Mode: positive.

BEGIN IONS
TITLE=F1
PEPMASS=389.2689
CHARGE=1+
57.070 24 C4H9+
112.896 2
133.065 7 C9H9O+
145.065 14 C10H9O+
149.024 4 C8H5O3+
177.055 5 C10H9O3+
189.127 10 C13H17O+
201.128 17 C14H17O+
229.159 4 C16H21O+
231.138 100 C15H19O2+
233.091 2
233.118 79 C14H17O3+
245.191 8 C17H25O+
257.190 32 C18H25O+
266.856 1
277.143 3
283.263 5
287.201 73 C19H27O2+
289.180 100 C18H25O3+
304.347 5
313.253 18 C22H33O+ (C2H4O3 lost)
333.206 2
343.263 6 C23H35O2+ (CH2O2 lost)
END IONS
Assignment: Composition C24H37O4+; not identified further. Eluted at 7.4 min.

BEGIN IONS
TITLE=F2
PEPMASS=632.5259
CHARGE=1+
67.054 8 C5H7+
69.070 3
81.070 21 C6H9+
83.086 10 C6H11+
93.070 8 C7H9+
95.086 23 C7H11+
97.101 4
107.086 8 C8H11+
109.101 14 C8H13+
111.117 2
119.086 2
121.101 8 C9H13+
123.117 8 C9H15+
133.101 6 C10H13+
135.117 9 C10H15+
145.101 3
147.117 7 C11H15+
149.133 7 C11H17+
159.117 3
161.133 7 C12H17+
163.149 4
173.132 3
175.148 3
232.898 2
243.211 3
261.223 16 C18H29O+
263.237 3
304.344 8
335.258 77 C21H35O3+
337.274 100 C21H37O3+
474.312 2
475.317 16
530.380 3
531.377 20
587.444 9
597.488 20 C39H65O4+ (H2O + NH3 lost)
END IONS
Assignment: [M+NH4]+ of DG 18:2_18:3, C39H66O5 (rule-based lipid annotation). Eluted at 7.6 min.

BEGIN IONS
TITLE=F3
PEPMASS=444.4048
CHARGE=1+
57.070 5 C4H9+
71.086 14 C5H11+
88.043 3
90.977 5
96.922 3
114.892 4
127.023 3
139.111 4 C9H15O+
147.081 4
185.118 11 C10H17O3+
203.128 100 C10H19O4+
304.341 16
END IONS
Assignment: C26H54NO4+; most likely C26H50O4 as [M+NH4]+. No structure assigned. Class: Fatty Acyls. Eluted at 7.5 min.
Ranked candidates for C26H50O4 [M+NH4]+: Dioctyl sebacate, CCCCCCCCOC(=O)CCCCCCCCC(=O)OCCCCCCCC 0.13; bis(2,2,4-trimethylpentyl) decanedioate, CC(C)CC(C)(C)COC(=O)CCCCCCCCC(=O)OCC(C)(C)CC(C)C 0.07; bis(6-methylheptyl) decanedioate, CC(C)CCCCCOC(=O)CCCCCCCCC(=O)OCCCCCC(C)C 0.06; bis (2ethylhexyl) sebacate, CCCCC(CC)COC(=O)CCCCCCCCC(=O)OCC(CC)CCCC 0.06; bis(2-propylpentyl) decanedioate, CCCC(CCC)COC(=O)CCCCCCCCC(=O)OCC(CCC)CCC 0.03; something else 0.65

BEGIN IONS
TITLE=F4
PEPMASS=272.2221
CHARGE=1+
69.070 16 C5H9+
81.070 17 C6H9+
83.086 30 C6H11+
95.086 41 C7H11+
97.101 25 C7H13+
99.081 5 C6H11O+
107.086 6 C8H11+
109.101 42 C8H13+
111.081 6 C7H11O+
111.117 23 C8H15+
112.895 18
121.101 33 C9H13+
123.116 8 C9H15+
125.096 5 C8H13O+
135.117 32 C10H15+
160.898 4
191.180 59 C14H23+ (CH7NO3 lost)
203.018 4
209.190 100 C14H25O+ (CH5NO2 lost)
210.806 58
215.912 4
254.212 6 C15H28NO2+ (H2O lost)
END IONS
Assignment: Composition C15H30NO3+; not identified further. Eluted at 7.4 min.

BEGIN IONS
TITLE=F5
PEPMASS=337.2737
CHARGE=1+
54.035 5
57.033 9 C3H5O+
67.054 13 C5H7+
69.070 11 C5H9+
81.070 36 C6H9+
83.085 12 C6H11+
91.054 5 C7H7+
95.085 29 C7H11+
97.101 10 C7H13+
109.101 12 C8H13+
121.101 6 C9H13+
123.116 11 C9H15+
133.101 5 C10H13+
135.116 7 C10H15+
147.117 7 C11H15+
149.132 7 C11H17+
202.891 6
247.967 5
263.236 6 C18H31O+ (C3H6O2 lost)
337.274 100 C21H37O3+ (precursor)
END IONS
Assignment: Composition C21H37O3+; not identified further. Possibly formed in the source. Eluted at 7.7 min.

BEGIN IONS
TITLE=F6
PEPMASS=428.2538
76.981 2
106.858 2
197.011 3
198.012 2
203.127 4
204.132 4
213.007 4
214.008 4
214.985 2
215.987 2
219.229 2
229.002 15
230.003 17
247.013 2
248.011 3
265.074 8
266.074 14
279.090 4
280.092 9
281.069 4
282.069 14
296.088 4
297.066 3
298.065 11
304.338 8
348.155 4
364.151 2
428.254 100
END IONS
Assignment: Not annotated. Eluted at 7.6 min.

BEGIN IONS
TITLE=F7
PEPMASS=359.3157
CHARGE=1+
57.070 47 C4H9+
63.949 5
67.054 9 C5H7+
69.070 7 C5H9+
71.086 66 C5H11+
81.070 36 C6H9+
83.085 37 C6H11+
85.101 48 C6H13+
92.986 6
95.086 80 C7H11+
97.101 49 C7H13+
109.102 48 C8H13+
111.117 14 C8H15+
112.087 5
112.896 6
123.117 32 C9H15+
137.132 7 C10H17+
144.008 5
256.228 6
267.269 10 C18H35O+ (C3H8O3 lost)
285.279 9 C18H37O2+ (C3H6O2 lost)
304.340 27
341.305 100 C21H41O3+ (H2O lost)
345.932 6
END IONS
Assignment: [M+H]+ of MG 18:0, C21H42O4; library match, given at the level the spectrum supports. Belongs to monoacylglycerol. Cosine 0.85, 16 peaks. Eluted at 7.3 min.

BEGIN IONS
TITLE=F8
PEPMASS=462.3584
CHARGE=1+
112.895 3
212.101 15
231.137 19 C15H19O2+
233.117 37 C14H17O3+
257.190 11 C18H25O+
277.144 7 C16H21O4+
287.200 88 C19H27O2+
289.180 100 C18H25O3+
304.330 3
304.363 3
312.299 8
313.252 9 C22H33O+
333.207 65 C20H29O4+
343.263 41 C23H35O2+
389.268 9 C24H37O4+ (C4H11N lost)
END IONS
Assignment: C28H48NO4+; most likely C28H44O4 as [M+NH4]+. No structure assigned. Class: Benzene and substituted derivatives. Eluted at 7.4 min.

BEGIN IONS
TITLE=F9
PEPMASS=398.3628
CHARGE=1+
100.076 11 C5H10NO+
114.092 100 C6H12NO+
211.014 14
211.039 49
280.300 92 C19H38N+
296.332 53 C20H42N+
298.310 20 C19H40NO+
304.357 15
338.341 96 C22H44NO+ (C2H4O2 lost)
380.389 7
END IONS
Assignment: C24H48NO3+; most likely C24H47NO3 as [M+H]+. No structure assigned. Class: Carboxylic acids and derivatives. Eluted at 7.5 min.

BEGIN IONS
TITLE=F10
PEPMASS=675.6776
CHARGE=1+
57.070 6 C4H9+
69.070 6 C5H9+
71.086 6 C5H11+
81.070 8 C6H9+
83.086 12 C6H11+
85.101 4 C6H13+
95.086 10 C7H11+
97.101 16 C7H13+
100.076 5 C5H10NO+
109.101 10 C8H13+
111.080 4
111.117 13 C8H15+
114.092 8 C6H12NO+
121.101 6 C9H13+
123.117 7 C9H15+
125.096 4
125.133 6 C9H17+
128.107 5 C7H14NO+
135.117 10 C10H15+
137.133 4 C10H17+
139.112 3
142.122 3
149.133 9 C11H17+
153.127 3
156.138 4
163.148 5 C12H19+
170.154 4
177.164 4
184.170 4
198.186 3
212.201 3
226.216 3
282.279 3
303.305 29 C22H39+
321.315 44 C22H41O+
338.342 100 C22H44NO+
END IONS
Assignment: Composition C44H87N2O2+; not identified further. Class: Fatty Acyls. Eluted at 7.5 min.

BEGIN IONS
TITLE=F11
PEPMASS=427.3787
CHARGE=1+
57.070 8 C4H9+
71.086 12 C5H11+
81.069 1
96.922 3
111.116 1
121.101 6 C9H13+
139.112 18 C9H15O+
149.096 1
157.122 3
167.107 1
185.117 8 C10H17O3+
197.012 1
203.128 100 C10H19O4+
203.150 1
213.006 1
229.002 8
247.011 3
265.074 6
279.089 3
281.069 6
295.085 3
297.063 4
304.361 2
347.151 2
END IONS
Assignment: C26H51O4+; most likely C26H50O4 as [M+H]+. No structure assigned. Class: Fatty Acyls. Eluted at 7.5 min.
Ranked candidates for C26H50O4 [M+H]+: bis (2ethylhexyl) sebacate, CCCCC(CC)COC(=O)CCCCCCCCC(=O)OCC(CC)CCCC 0.30; Dioctyl sebacate, CCCCCCCCOC(=O)CCCCCCCCC(=O)OCCCCCCCC 0.15; bis(6-methylheptyl) decanedioate, CC(C)CCCCCOC(=O)CCCCCCCCC(=O)OCCCCCC(C)C 0.05; bis(2,2,4-trimethylpentyl) decanedioate, CC(C)CC(C)(C)COC(=O)CCCCCCCCC(=O)OCC(C)(C)CC(C)C 0.03; something else 0.47

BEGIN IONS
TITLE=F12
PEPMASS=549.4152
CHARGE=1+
50.998 3
95.086 5 C7H11+
109.101 30 C8H13+
112.896 4
125.096 7 C8H13O+
139.075 23 C8H11O2+
149.133 24 C11H17+
151.149 27 C11H19+
153.091 6 C9H13O2+
167.143 20 C11H19O+
195.138 100 C12H19O2+
304.352 8
549.419 6 C33H57O6+ (precursor)
END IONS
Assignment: Formula only (level 4): ion C33H57O6+; adduct uncertain. Eluted at 7.4 min.

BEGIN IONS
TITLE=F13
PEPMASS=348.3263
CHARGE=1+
84.081 2 C5H10N+
86.096 32 C5H12N+
112.076 12 C6H10NO+
122.885 1
304.350 2
348.326 100 C23H42NO+ (precursor)
END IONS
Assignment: Composition C23H42NO+; not identified further. Class: Piperidines. Eluted at 7.5 min.

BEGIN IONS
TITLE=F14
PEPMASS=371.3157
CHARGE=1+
57.070 9 C4H9+ from *CCCC
71.086 14 C5H11+
91.057 2
101.060 16 C5H9O2+
111.044 33 C6H7O2+
129.055 100 C6H9O3+
147.065 48 C6H11O4+
285.008 4
304.334 3
355.067 1
END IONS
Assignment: Level 2: Di(2-ethylhexyl) adipate | C22H42O4 | [M+H]+ | O(CC(CC)CCCC)C(=O)CCCCC(=O)OCC(CC)CCCC. Belongs to Lipids and lipid-like molecules > Fatty Acyls. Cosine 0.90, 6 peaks. Eluted at 7.4 min.

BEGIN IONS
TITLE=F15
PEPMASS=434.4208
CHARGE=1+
57.070 17 C4H9+
71.086 47 C5H11+
73.065 4 C4H9O+
85.101 42 C6H13+
89.060 100
99.117 4 C7H15+
115.079 3
133.086 24
151.096 60 C6H15O4+
277.233 4
291.253 6 C16H35O4+
304.364 3
END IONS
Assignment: C25H56NO4+; most likely C25H52O4 as [M+NH4]+. No structure assigned. Class: Organooxygen compounds. Eluted at 7.6 min.
Ranked candidates for C25H52O4 [M+NH4]+: 2-[2-(2-nonadecoxyethoxy)ethoxy]ethanol, CCCCCCCCCCCCCCCCCCCOCCOCCOCCO 0.19; CCCCCCCCCCOCCOCCOCCOCCCCCCCCC (in silico) 0.12; something else 0.69

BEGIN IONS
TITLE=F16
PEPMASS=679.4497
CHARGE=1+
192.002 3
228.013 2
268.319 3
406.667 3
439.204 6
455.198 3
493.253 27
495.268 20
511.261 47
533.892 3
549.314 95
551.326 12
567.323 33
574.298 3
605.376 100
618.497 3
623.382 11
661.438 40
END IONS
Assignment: No confident match or formula. Eluted at 7.5 min.

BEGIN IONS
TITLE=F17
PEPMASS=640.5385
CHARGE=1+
57.070 9 C4H9+
71.085 11 C5H11+
73.065 7 C4H9O+
74.096 28
85.101 19 C6H13+
89.060 100
133.086 62
160.053 5
177.112 20
189.795 5
189.847 5
226.172 4
304.336 6
406.741 5
421.923 5
484.386 5
END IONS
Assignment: Composition C34H74NO9+; not identified further. Class: Organooxygen compounds. Eluted at 7.4 min.

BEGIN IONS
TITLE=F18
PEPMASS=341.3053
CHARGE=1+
57.070 23 C4H9+
67.054 3 C5H7+
71.086 23 C5H11+
76.955 2
81.070 4 C6H9+
83.086 11 C6H11+
85.101 22 C6H13+
91.057 3
95.085 20 C7H11+
97.101 14 C7H13+
109.101 11 C8H13+
111.117 4 C8H15+
123.117 6 C9H15+
137.859 3
143.068 3
153.064 3
285.278 4 C18H37O2+ (C3H4O lost)
304.332 6
304.366 4
341.305 100 C21H41O3+ (precursor)
END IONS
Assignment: Composition C21H41O3+; not identified further. Class: Glycerolipids. Eluted at 7.3 min.

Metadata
Source: Komagataella phaffii
Mass spectrometer: Q Exactive HF
Sample metadata: material: yeast cells lipid extract; method: 2D HILIC-RP LC-MS/MS, positive mode, Q Exactive HF, data-dependent
Data set: Komagataella phaffii lipids 2D RP HILIC
